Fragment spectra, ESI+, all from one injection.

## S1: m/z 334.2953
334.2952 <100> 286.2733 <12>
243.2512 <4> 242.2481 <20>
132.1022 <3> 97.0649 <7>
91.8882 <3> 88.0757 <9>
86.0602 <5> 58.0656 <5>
The ion is C18H40NO4+. Retention time: 263 s.

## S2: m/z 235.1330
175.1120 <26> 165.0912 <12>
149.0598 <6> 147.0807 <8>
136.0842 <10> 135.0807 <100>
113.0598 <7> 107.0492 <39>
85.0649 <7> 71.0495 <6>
The ion is C14H19O3+. Retention time: 265 s.

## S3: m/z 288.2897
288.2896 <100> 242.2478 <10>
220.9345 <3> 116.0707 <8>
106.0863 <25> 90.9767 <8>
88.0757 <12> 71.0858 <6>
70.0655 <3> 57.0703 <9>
The ion is C17H38NO2+. Retention time: 266 s.

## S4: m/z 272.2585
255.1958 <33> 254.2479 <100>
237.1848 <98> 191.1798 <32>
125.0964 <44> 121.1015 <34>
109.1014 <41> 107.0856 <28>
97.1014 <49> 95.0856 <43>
The ion is C16H34NO2+. Retention time: 272 s.
Candidates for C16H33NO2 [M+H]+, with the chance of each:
- 0.14 16-aminohexadecanoic acid, NCCCCCCCCCCCCCCCC(=O)O
- 0.86 none of these

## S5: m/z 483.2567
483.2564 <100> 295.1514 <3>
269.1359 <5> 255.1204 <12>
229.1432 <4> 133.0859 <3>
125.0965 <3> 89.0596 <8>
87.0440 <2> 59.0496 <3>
Ion C23H40NaO9+, likely [M+Na]+ of C23H40O9; structure open. Retention time: 273 s.

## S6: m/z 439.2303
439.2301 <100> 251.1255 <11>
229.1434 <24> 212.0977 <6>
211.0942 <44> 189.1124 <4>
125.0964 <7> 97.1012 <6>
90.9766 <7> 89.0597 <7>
Assigned ions: 251.1255 C12H20NaO4+, 229.1434 C12H21O4+, 211.0942 C9H16NaO4+, 89.0597 C4H9O2+. Ion C21H36NaO8+, likely [M+Na]+ of C21H36O8; structure open. Retention time: 274 s.
Candidates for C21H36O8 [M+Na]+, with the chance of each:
- 0.50 9-[2-(8-carboxyoctanoyloxy)propoxy]-9-oxononanoic acid, CC(COC(=O)CCCCCCCC(=O)O)OC(=O)CCCCCCCC(=O)O
- 0.03 O=C(O)CCCCCCCC(=O)OCCCOC(=O)CCCCCCCC(=O)O (in silico)
- 0.47 none of these

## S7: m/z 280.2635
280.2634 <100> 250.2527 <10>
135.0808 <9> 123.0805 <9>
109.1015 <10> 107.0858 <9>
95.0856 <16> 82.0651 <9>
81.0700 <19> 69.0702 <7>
Main product ions: 95.0856 C7H11+, 81.0700 C6H9+. The ion is C18H34NO+. Retention time: 282 s.

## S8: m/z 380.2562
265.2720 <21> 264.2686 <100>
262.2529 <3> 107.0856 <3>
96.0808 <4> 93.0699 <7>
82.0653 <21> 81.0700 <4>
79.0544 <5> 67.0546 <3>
Main product ions: 96.0808 C6H10N+, 93.0699 C7H9+, 82.0653 C5H8N+, 81.0700 C6H9+, 79.0544 C6H7+, 67.0546 C5H7+. SPBP 18:1;O2, C18H38NO5P, [M+H]+ (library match). (sphingoid base phosphate). Retention time: 282 s.

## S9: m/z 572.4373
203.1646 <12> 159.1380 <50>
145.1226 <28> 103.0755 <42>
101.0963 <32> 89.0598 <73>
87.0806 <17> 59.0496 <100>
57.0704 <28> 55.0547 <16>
Fragment formulas: 89.0598 C4H9O2+, 59.0496 C3H7O+. Ion C28H62NO10+, likely [M+NH4]+ of C28H58O10; structure open. Likely class: Organooxygen compounds. Retention time: 288 s.

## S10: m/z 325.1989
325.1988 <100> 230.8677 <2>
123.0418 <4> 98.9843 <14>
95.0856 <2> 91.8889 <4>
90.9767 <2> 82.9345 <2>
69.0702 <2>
Ion C16H30NaO5+, likely [M+Na]+ of C16H30O5; structure open. Another ion of the same compound would help confirm this. Retention time: 292 s.

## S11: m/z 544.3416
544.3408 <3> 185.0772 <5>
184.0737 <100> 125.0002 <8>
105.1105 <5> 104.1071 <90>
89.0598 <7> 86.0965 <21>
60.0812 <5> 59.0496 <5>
Fragments are those of a lysophosphatidylcholine. Mass fits LPC 20:4, C28H50NO7P, as [M+H]+. Retention time: 304 s.

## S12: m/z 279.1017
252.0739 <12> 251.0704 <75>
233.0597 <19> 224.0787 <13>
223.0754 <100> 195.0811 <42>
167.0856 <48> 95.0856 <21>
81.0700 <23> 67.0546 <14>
Ion C18H15O3+, likely [M+H]+ of C18H14O3; structure open. Retention time: 322 s.
Candidates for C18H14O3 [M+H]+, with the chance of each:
- 0.34 2-ethoxy-3-phenylnaphthalene-1,4-dione, CCOC1=C(c2ccccc2)C(=O)c2ccccc2C1=O
- 0.12 2-ethoxy-6-phenylnaphthalene-1,4-dione, CCOC1=CC(=O)c2cc(-c3ccccc3)ccc2C1=O
- 0.05 2-(4-ethoxyphenyl)naphthalene-1,4-dione, CCOc1ccc(C2=CC(=O)c3ccccc3C2=O)cc1
- 0.03 2-ethoxy-5-phenylnaphthalene-1,4-dione, CCOC1=CC(=O)c2c(cccc2-c2ccccc2)C1=O
- 0.46 none of these

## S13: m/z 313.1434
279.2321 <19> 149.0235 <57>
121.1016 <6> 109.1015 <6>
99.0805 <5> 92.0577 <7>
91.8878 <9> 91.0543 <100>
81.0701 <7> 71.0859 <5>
Assigned ions: 149.0235 C8H5O3+, 91.0543 C7H7+. The ion is C19H21O4+. Likely class: Benzene and substituted derivatives. Retention time: 342 s.

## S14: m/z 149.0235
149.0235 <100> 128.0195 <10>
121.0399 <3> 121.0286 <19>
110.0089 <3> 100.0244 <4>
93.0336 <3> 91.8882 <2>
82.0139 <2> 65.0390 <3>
The ion is C8H5O3+. Possibly formed in the source. Retention time: 343 s.

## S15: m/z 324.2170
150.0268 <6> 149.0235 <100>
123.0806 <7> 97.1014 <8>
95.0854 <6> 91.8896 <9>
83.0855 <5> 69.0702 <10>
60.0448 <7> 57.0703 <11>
Ion C18H30NO4+, likely [M+NH4]+ of C18H26O4; structure open. Likely class: Benzene and substituted derivatives. Retention time: 344 s.
Candidates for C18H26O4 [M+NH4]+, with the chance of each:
- 0.14 Dipentyl phthalate, CCCCCOC(=O)c1ccccc1C(=O)OCCCCC
- 0.03 Monoisodecyl phthalate, CC(C)CCCCCCCOC(=O)c1ccccc1C(=O)O
- 0.83 none of these

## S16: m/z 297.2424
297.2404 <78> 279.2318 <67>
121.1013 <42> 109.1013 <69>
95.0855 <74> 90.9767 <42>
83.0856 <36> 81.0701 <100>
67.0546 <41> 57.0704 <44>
No confident match or formula. Retention time: 345 s.

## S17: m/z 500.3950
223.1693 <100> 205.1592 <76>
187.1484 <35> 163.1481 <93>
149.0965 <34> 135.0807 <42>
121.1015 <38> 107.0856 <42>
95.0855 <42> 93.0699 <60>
Ion C28H54NO6+, likely [M+NH4]+ of C28H50O6; structure open. Retention time: 362 s.

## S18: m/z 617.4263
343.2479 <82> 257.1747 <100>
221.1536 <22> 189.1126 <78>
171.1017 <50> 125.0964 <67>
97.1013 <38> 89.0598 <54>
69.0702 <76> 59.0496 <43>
Ion C33H61O10+, likely [M+H]+ of C33H60O10; structure open. Retention time: 363 s.

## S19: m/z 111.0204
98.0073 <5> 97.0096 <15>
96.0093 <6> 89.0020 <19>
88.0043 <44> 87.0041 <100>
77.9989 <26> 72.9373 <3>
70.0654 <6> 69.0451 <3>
No confident match or formula. Retention time: 371 s.

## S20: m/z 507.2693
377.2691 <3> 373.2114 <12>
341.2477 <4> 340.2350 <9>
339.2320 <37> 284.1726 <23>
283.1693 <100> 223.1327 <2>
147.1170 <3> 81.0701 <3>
Not annotated. Retention time: 389 s.

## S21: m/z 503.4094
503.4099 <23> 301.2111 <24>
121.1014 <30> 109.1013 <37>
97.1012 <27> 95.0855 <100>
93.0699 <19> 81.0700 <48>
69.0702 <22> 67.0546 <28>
The ion is C32H55O4+. Retention time: 414 s.

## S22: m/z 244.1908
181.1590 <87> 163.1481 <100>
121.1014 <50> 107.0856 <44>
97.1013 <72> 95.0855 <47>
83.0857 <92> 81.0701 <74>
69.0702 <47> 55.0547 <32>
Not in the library, but it fragments like Brassylic acid (O=C(O)CCCCCCCCCCCC(=O)O) offset by -0.9840 = +HN -O. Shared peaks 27, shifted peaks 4. Ion C13H26NO3+, neutral C13H25NO3. Probably O replaced by NH (such as acid to amide); the site is not known. The formula is firmer than the structure. Retention time: 416 s.

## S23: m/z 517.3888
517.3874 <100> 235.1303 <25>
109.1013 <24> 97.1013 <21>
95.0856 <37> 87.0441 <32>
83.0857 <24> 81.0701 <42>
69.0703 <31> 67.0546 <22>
Fragment formulas: 95.0856 C7H11+, 81.0701 C6H9+. The ion is C32H53O5+. Retention time: 419 s.

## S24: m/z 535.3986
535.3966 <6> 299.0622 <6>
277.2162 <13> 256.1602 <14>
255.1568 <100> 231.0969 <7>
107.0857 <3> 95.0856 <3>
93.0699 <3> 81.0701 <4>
No annotation. Retention time: 422 s.

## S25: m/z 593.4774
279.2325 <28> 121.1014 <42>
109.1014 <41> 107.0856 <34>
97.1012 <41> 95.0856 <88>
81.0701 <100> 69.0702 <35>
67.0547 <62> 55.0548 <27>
Fragment formulas: 121.1014 C9H13+, 95.0856 C7H11+, 81.0701 C6H9+, 67.0547 C5H7+. The ion is C36H65O6+. Likely class: Fatty Acyls. Retention time: 425 s.

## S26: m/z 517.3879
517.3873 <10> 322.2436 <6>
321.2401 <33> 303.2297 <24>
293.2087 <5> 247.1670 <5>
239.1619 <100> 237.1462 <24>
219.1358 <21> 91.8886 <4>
No annotation. Retention time: 441 s.

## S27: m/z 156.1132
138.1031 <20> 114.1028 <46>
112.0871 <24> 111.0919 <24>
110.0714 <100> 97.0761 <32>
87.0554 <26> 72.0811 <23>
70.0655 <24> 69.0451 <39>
Peaks explained: 114.1028 C5H12N3+, 110.0714 C5H8N3+. The ion is C7H14N3O+. Retention time: 453 s.

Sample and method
Species: Homo sapiens
Mass spectrometer: Q Exactive
Study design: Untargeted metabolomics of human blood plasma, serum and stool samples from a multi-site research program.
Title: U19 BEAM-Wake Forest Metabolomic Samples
Keywords: Serum, Plasma, Fecal
